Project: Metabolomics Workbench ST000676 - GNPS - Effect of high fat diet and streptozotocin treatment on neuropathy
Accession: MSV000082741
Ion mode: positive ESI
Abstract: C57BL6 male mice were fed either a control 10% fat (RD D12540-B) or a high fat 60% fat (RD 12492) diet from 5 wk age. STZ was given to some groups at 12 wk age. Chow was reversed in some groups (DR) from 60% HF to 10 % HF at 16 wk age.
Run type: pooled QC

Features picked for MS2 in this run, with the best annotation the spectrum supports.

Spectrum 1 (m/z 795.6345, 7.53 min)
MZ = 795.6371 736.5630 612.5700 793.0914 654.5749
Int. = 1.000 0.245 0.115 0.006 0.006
ann = [C44H89N2NaO6P+ (precursor)] [C41H80NNaO6P+] - - -
Assignment: Ion C44H89N2NaO6P+, likely [M+Na]+ of C44H89N2O6P; structure open. Likely class: Sphingolipids. (p = 0.97)

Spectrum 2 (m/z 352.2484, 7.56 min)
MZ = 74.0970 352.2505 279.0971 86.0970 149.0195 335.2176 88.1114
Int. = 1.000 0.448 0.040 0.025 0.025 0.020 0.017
ann = [C4H12N+] [C20H34NO4+ (precursor)] - - - - -
Assignment: Ion formula C20H34NO4+; adduct and structure open. (p = 0.95)

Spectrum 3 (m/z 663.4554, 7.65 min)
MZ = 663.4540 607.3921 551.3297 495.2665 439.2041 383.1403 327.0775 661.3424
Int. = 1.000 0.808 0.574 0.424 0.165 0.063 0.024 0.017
ann = [C42H64O4P+ (precursor)] [C38H56O4P+] [C34H48O4P+] [C30H40O4P+] [C26H32O4P+] [C22H24O4P+] - -
Assignment: Putatively Tris(2,4-di-tert-butylphenyl)phosphate (C42H63O4P, [M+H]+): CC(C)(C)c1ccc(OP(=O)(Oc2ccc(C(C)(C)C)cc2C(C)(C)C)Oc2ccc(C(C)(C)C)cc2C(C)(C)C)c(C(C)(C)C)c1. Compound class: Organic acids and derivatives / Organic phosphoric acids and derivatives.

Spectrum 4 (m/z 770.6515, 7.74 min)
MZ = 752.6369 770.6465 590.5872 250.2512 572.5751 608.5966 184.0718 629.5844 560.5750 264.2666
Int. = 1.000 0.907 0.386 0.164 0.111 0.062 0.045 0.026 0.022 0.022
ann = [C45H86NO7+] [C45H88NO8+ (precursor)] [C39H76NO2+] [C17H32N+] [C39H74NO+] [C39H78NO3+] - - - -
Assignment: Ion C45H88NO8+, likely [M+H]+ of C45H87NO8; structure open. Likely class: Sphingolipids. (p = 0.99)

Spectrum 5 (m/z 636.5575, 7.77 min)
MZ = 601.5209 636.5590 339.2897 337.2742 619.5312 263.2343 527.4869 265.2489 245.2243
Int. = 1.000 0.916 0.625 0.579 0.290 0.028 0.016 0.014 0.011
ann = [C39H69O4+] [C39H74NO5+ (precursor)] [C21H39O3+] [C21H37O3+] [C39H71O5+] - - - -
Assignment: diacylglycerol; DG 18:1_18:2; C39H70O5; [M+NH4]+.

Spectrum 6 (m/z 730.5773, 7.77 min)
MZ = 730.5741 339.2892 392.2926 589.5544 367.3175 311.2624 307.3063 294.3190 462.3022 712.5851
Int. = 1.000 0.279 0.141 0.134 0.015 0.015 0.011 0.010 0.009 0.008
ann = [C41H81NO7P+ (precursor)] [C21H39O3+] - [C39H73O3+] [C23H43O3+] - - - - -
Assignment: Ion C41H81NO7P+, likely [M+H]+ of C41H80NO7P; structure open. Likely class: Glycerophospholipids. (p = 0.99)

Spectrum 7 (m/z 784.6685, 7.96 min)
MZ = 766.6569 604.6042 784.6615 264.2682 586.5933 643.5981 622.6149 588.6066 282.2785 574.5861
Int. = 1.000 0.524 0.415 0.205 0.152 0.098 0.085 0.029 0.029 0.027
ann = [C46H88NO7+] [C40H78NO2+] [C46H90NO8+ (precursor)] [C18H34N+] [C40H76NO+] [C43H79O3+] [C40H80NO3+] - - -
Assignment: Ion C46H90NO8+, likely [M+H]+ of C46H89NO8; structure open. Likely class: Sphingolipids. (p = 1.00)

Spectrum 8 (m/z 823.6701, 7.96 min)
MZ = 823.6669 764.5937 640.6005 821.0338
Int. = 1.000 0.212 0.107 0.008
ann = [C46H93N2NaO6P+ (precursor)] [C43H84NNaO6P+] - -
Assignment: Ion C46H93N2NaO6P+, likely [M+Na]+ of C46H93N2O6P; structure open. Likely class: Sphingolipids. (p = 0.99)

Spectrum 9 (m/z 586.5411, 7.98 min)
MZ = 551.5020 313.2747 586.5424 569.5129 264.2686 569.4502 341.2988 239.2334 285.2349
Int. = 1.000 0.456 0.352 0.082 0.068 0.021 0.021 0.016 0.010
ann = [C35H67O4+] [C19H37O3+] [C35H72NO5+ (precursor)] [C35H69O5+] [C18H34N+] - - - -
Assignment: [M+NH4]+ of DG 16:0_16:0, C35H68O5 (rule-based lipid annotation).

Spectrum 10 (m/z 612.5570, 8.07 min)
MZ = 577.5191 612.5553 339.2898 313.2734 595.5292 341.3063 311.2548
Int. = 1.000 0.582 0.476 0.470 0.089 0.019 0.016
ann = [C37H69O4+] [C37H74NO5+ (precursor)] [C21H39O3+] [C19H37O3+] [C37H71O5+] - -
Assignment: DG 16:0_18:1, C37H70O5, [M+NH4]+; diacylglycerol by its class-specific fragments. Chain lengths come from the fragments; sn-positions and double-bond positions are open.

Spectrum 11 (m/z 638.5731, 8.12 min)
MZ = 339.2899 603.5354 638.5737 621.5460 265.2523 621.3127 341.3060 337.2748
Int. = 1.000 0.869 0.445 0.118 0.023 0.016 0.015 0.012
ann = [C21H39O3+] [C39H71O4+] [C39H76NO5+ (precursor)] [C39H73O5+] - - - -
Assignment: DG 18:1_18:1, C39H72O5, [M+NH4]+; diacylglycerol by its class-specific fragments.

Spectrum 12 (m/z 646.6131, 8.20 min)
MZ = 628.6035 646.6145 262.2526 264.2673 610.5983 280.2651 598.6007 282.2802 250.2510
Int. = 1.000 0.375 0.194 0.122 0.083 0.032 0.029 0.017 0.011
ann = [C42H78NO2+] [C42H80NO3+ (precursor)] [C18H32N+] [C18H34N+] - - - - -
Assignment: Ion C42H80NO3+, likely [M+H]+ of C42H79NO3; structure open. Likely class: Sphingolipids. (p = 0.99)

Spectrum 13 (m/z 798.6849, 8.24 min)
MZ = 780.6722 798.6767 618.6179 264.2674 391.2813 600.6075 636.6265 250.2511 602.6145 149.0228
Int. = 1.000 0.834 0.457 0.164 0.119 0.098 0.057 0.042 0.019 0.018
ann = [C47H90NO7+] [C47H92NO8+ (precursor)] [C41H80NO2+] [C18H34N+] [C24H39O4+] [C41H78NO+] [C41H82NO3+] [C17H32N+] - -
Assignment: Ion C47H92NO8+, likely [M+H]+ of C47H91NO8; structure open. Likely class: Sphingolipids. (p = 1.00)

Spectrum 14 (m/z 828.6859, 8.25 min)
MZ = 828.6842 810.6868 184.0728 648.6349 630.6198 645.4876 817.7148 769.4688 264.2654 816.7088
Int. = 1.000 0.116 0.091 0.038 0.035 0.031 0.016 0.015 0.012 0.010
ann = [C48H95NO7P+ (precursor)] - [C5H15NO4P+] - [C42H80NO2+] [C36H70O7P+] - - - -
Assignment: Lipid: PC O-40:2 (C48H94NO7P, [M+H]+). Sum composition; the individual chains are not resolved.

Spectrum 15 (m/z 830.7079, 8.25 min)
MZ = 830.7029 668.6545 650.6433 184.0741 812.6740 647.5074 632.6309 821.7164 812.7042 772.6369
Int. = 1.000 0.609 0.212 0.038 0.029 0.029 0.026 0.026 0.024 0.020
ann = [C48H96NO9+ (precursor)] [C42H86NO4+] [C42H84NO3+] [C12H10NO+] - [C36H71O9+] [C42H82NO2+] - - -
Assignment: Ion C48H96NO9+, likely [M+H]+ of C48H95NO9; structure open. Likely class: Sphingolipids. (p = 0.91)

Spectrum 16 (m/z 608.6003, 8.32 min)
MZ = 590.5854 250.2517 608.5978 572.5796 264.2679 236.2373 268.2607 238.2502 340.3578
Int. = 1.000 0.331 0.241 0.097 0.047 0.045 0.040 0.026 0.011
ann = [C39H76NO2+] [C17H32N+] [C39H78NO3+ (precursor)] - [C18H34N+] [C16H30N+] - - -
Assignment: Ion C39H78NO3+, likely [M+H]+ of C39H77NO3; structure open. Likely class: Sphingolipids. (p = 0.99)

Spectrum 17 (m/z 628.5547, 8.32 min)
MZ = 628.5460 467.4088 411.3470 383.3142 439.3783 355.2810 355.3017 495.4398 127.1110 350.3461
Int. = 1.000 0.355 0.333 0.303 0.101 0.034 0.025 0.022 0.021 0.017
ann = [C37H74NO6+ (precursor)] [C29H55O4+] [C25H47O4+] [C23H43O4+] [C27H51O4+] - - [C31H59O4+] [C8H15O+] -
Assignment: Lipid: TG 34:0 (C37H70O6, [M+NH4]+).

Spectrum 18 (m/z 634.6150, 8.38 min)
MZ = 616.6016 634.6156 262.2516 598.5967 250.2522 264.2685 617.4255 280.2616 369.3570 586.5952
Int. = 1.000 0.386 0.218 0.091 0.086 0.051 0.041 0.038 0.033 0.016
ann = [C41H78NO2+] [C41H80NO3+ (precursor)] [C18H32N+] - [C17H32N+] [C18H34N+] - - - -
Assignment: Ion C41H80NO3+, likely [M+H]+ of C41H79NO3; structure open. (p = 0.99)

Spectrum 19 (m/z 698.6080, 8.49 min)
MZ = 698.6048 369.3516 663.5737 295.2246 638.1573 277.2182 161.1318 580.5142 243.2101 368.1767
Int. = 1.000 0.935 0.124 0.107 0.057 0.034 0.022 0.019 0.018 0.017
ann = [C45H80NO4+ (precursor)] [C27H45+] [C45H75O3+] [C18H31O3+] - - - - - -
Assignment: Ion C45H80NO4+, likely [M+NH4]+ of C45H76O4; structure open. Likely class: Steroids and steroid derivatives. (p = 0.98)

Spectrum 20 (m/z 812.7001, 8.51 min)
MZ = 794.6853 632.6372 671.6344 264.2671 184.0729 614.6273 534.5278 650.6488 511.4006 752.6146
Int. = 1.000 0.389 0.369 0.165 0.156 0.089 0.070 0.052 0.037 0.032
ann = [C48H92NO7+] [C42H82NO2+] [C45H83O3+] [C18H34N+] [C9H12O4+•] - - - - -
Assignment: Ion C48H94NO8+, likely [M+H]+ of C48H93NO8; structure open. Likely class: Sphingolipids. (p = 0.97)

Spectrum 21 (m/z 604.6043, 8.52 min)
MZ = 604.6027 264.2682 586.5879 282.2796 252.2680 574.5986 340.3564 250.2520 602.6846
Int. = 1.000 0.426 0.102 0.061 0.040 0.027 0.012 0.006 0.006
ann = [C40H78NO2+ (precursor)] [C18H34N+] [C40H76NO+] [C18H36NO+] [C17H34N+] - - - -
Assignment: Ion formula C40H78NO2+; adduct and structure open. Likely class: Sphingolipids. (p = 1.00)

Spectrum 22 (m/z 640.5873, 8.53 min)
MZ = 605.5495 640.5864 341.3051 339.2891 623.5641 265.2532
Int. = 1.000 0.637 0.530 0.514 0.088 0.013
ann = [C39H73O4+] [C39H78NO5+ (precursor)] [C21H41O3+] [C21H39O3+] - -
Assignment: [M+NH4]+ of DG 18:0_18:1, C39H74O5 (rule-based lipid annotation).

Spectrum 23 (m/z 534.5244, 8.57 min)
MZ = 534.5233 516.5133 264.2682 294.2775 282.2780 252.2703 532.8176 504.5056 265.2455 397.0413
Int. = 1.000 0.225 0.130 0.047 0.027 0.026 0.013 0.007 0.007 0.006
ann = [C35H68NO2+ (precursor)] [C35H66NO+] [C18H34N+] [C19H36NO+] [C18H36NO+] - - - - -
Assignment: ceramide; Cer 18:1;O2/17:0; C35H69NO3; [M+H-H2O]+.

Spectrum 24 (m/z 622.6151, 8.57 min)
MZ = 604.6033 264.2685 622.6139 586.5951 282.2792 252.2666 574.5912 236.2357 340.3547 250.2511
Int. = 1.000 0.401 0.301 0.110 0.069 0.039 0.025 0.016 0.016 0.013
ann = [C40H78NO2+] [C18H34N+] [C40H80NO3+ (precursor)] [C40H76NO+] [C18H36NO+] - - - - -
Assignment: Cer 18:1;O2/22:0, C40H79NO3, [M+H]+; ceramide by its class-specific fragments.

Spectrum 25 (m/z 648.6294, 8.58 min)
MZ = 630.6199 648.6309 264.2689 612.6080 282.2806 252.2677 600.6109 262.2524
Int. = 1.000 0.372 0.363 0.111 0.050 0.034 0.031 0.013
ann = [C42H80NO2+] [C42H82NO3+ (precursor)] [C18H34N+] [C42H78NO+] - - - -
Assignment: Fragments are those of a ceramide. Mass fits Cer 18:1;O2/24:1, C42H81NO3, as [M+H]+.

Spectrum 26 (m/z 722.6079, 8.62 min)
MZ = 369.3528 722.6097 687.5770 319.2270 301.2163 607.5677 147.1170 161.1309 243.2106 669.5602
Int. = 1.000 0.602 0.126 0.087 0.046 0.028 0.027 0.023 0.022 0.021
ann = [C27H45+] [C47H80NO4+ (precursor)] - [C20H31O3+] [C20H29O2+] - - - - -
Assignment: Lipid CE 20:4;O2 (C47H76O4, [M+NH4]+); chains and positions are not fixed. (p = 0.93)

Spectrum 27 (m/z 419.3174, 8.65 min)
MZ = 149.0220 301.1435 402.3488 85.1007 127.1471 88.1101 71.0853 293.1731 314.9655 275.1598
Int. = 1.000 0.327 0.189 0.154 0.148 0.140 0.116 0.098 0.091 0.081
ann = [C8H5O3+] - - [C6H13+] [C9H19+] - [C5H11+] [C17H25O4+] - -
Assignment: Ion C26H43O4+, likely [M+H]+ of C26H42O4; structure open. Likely class: Benzene and substituted derivatives. (p = 0.90).
Possible structures for C26H42O4 [M+H]+ (probability): Diisononyl phthalate, CC(C)CCCCCCOC(=O)c1ccccc1C(=O)OCCCCCCC(C)C (28%); bis(4,5-dimethylheptyl) benzene-1,2-dicarboxylate, CCC(C)C(C)CCCOC(=O)c1ccccc1C(=O)OCCCC(C)C(C)CC (5%); Octyl decyl phthalate, CCCCCCCCCCOC(=O)c1ccccc1C(=O)OCCCCCCCC (4%); Dinonyl phthalate, CCCCCCCCCOC(=O)c1ccccc1C(=O)OCCCCCCCCC (4%); bis(4,5,5-trimethylhexyl) benzene-1,2-dicarboxylate, CC(CCCOC(=O)c1ccccc1C(=O)OCCCC(C)C(C)(C)C)C(C)(C)C (3%); something else (56%)

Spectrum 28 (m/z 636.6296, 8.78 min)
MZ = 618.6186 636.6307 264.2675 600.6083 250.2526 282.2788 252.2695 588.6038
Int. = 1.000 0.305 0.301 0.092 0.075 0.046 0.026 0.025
ann = [C41H80NO2+] [C41H82NO3+ (precursor)] [C18H34N+] [C41H78NO+] [C17H32N+] [C18H36NO+] - -
Assignment: Lipid: Cer 18:1;O2/23:0 (C41H81NO3, [M+H]+).

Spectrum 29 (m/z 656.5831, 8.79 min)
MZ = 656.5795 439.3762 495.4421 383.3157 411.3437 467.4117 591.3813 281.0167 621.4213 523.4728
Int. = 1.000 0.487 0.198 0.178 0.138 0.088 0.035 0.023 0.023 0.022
ann = [C39H78NO6+ (precursor)] [C27H51O4+] [C31H59O4+] [C23H43O4+] [C25H47O4+] [C29H55O4+] - - - [C33H63O4+]
Assignment: [M+NH4]+ of TG 36:0, C39H74O6 (rule-based lipid annotation).

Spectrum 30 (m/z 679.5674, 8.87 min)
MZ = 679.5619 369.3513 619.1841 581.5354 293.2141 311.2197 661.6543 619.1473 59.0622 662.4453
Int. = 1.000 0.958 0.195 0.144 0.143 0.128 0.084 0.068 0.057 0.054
ann = [C45H75O4+ (precursor)] [C27H45+] - - - [C18H31O4+] - - - -
Assignment: Ion formula C45H75O4+; adduct and structure open. This ion alone may not settle the call. (p = 0.94)

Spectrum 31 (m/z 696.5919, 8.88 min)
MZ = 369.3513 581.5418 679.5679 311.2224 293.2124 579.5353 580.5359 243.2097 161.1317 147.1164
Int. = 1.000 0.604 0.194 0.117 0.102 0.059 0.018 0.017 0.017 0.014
ann = [C27H45+] - [C45H75O4+] [C18H31O4+] [C18H29O3+] [C37H71O4+] - - - -
Assignment: Ion C45H78NO4+, likely [M+NH4]+ of C45H74O4; structure open. Likely class: Steroids and steroid derivatives. (p = 0.95)

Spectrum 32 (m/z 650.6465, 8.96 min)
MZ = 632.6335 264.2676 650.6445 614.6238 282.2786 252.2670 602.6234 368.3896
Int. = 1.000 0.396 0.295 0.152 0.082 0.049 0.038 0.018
ann = [C42H82NO2+] [C18H34N+] [C42H84NO3+ (precursor)] [C42H80NO+] [C18H36NO+] [C17H34N+] - -
Assignment: Level 3: Cer 18:1;O2/24:0 | C42H83NO3 | [M+H]+.

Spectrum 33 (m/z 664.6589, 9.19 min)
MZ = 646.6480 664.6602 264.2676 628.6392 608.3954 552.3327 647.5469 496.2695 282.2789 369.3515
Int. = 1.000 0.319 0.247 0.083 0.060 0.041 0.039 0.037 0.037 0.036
ann = [C43H84NO2+] [C43H86NO3+ (precursor)] [C18H34N+] [C43H82NO+] - - - - - -
Assignment: Ion C43H86NO3+, likely [M+H]+ of C43H85NO3; structure open. Likely class: Sphingolipids. (p = 0.95)

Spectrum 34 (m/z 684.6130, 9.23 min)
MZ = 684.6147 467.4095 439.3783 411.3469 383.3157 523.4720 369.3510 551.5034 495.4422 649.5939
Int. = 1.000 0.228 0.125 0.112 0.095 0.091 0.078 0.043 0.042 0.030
ann = [C41H82NO6+ (precursor)] [C29H55O4+] [C27H51O4+] [C25H47O4+] [C23H43O4+] [C33H63O4+] [C27H45+] [C35H67O4+] [C31H59O4+] -
Assignment: Level 3: TG 38:0 | C41H78O6 | [M+NH4]+. Only the total of carbons and double bonds is known.

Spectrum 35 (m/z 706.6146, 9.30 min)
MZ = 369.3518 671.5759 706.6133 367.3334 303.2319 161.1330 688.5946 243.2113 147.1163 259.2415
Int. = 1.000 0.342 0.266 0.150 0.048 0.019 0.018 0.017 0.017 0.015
ann = [C27H45+] [C47H75O2+] [C47H80NO3+ (precursor)] [C27H43+] [C20H31O2+] - - - - -
Assignment: Lipid CE 20:4;O (C47H76O3, [M+NH4]+); chains and positions are not fixed. (p = 0.99)

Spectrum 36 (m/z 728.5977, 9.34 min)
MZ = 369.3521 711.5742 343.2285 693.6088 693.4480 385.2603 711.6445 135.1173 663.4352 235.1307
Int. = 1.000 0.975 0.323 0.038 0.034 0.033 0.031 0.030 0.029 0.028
ann = [C27H45+] - - - - - - - - -
Assignment: Ion formula C47H79NNaO3+; adduct and structure open. This ion alone may not settle the call. (p = 0.97)

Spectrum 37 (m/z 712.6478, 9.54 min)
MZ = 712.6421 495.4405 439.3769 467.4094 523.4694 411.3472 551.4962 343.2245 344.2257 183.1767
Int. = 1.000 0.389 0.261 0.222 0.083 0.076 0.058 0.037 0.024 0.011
ann = [C43H86NO6+ (precursor)] [C31H59O4+] [C27H51O4+] [C29H55O4+] [C33H63O4+] [C25H47O4+] - - - -
Assignment: Level 3: TG 40:0 | C43H82O6 | [M+NH4]+.

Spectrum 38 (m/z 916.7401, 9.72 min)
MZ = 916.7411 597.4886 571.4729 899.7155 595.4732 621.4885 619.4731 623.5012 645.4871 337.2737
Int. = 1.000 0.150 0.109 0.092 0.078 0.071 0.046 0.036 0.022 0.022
ann = [C59H98NO6+ (precursor)] [C39H65O4+] [C37H63O4+] [C59H95O6+] [C39H63O4+] [C41H65O4+] [C41H63O4+] [C41H67O4+] [C43H65O4+] [C21H37O3+]
Assignment: [M+NH4]+ of TG 56:10, C59H94O6 (rule-based lipid annotation).
